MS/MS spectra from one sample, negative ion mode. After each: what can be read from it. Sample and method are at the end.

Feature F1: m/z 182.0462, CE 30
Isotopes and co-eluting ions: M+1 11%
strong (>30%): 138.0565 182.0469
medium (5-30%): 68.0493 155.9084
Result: C8H8NO4-; most likely C8H9NO4 as [M-H]-. No structure assigned. Confidence 0.95. RT 78 s.
Ranked candidates for C8H9NO4 [M-H]-: Dihydroxyphenylglycine, NC(C(=O)O)c1cc(O)cc(O)c1, p=30%; something else, p=70%
Annotated peaks: 138.0565 C7H8NO2-; 182.0469 C8H8NO4- precursor

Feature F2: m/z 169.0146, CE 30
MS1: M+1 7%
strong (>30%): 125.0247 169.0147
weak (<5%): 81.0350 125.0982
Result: C7H5O5-; most likely C7H6O5 as [M-H]-. No structure assigned. Confidence 0.99. RT 78 s.
Ranked candidates for C7H6O5 [M-H]-: Gallic acid, O=C(O)c1cc(O)c(O)c(O)c1, p=30%; Phloroglucinol carboxylic acid, O=C(O)c1c(O)cc(O)cc1O, p=23%; 4-hydroxy-2-methyl-6-oxopyran-3-carboxylic acid, Cc1oc(=O)cc(O)c1C(=O)O, p=5%; 2,3,5-Trihydroxybenzoic acid, O=C(O)c1cc(O)cc(O)c1O, p=3%; something else, p=39%
Annotated peaks: 125.0247 C6H5O3-; 169.0147 C7H5O5- precursor

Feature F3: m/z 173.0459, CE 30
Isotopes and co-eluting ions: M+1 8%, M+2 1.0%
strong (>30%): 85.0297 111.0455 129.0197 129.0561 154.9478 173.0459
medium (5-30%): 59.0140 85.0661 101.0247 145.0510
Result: C7H9O5-; most likely C7H10O5 as [M-H]-. No structure assigned. Confidence 0.99. RT 79 s.
Ranked candidates for C7H10O5 [M-H]-: 2-Oxoheptanedioic acid, O=C(O)CCCCC(=O)C(=O)O, p=30%; C=C(C(=O)O)C(O)CCC(=O)O (in silico), p=5%; 2-(2-oxoethyl)pentanedioic acid, O=CCC(CCC(=O)O)C(=O)O, p=4%; O=C(O)CCC1OC(=O)CC1O (in silico), p=3%; something else, p=58%
Annotated peaks: 59.0140 C2H3O2-; 85.0297 C4H5O2-; 85.0661 C5H9O-; 101.0247 C4H5O3-; 111.0455 C6H7O2-; 129.0197 C5H5O4-; 129.0561 C6H9O3-; 145.0510 C6H9O4-; 173.0459 C7H9O5- precursor

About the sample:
Organism: Staphylococcus xylosus
Instrument: Thermo Orbitrap Exploris 120
Run details: material: sterilized milk culture; treatment: psychrophilic isolate inoculated, 6.5 C for 10 days; group: psychrophile; strain: isolate E63; method: negative ion mode; chromatography: Reversed phase; ACQUITY UPLC HSS T3 (150 x 2.1mm,1.8um)
Data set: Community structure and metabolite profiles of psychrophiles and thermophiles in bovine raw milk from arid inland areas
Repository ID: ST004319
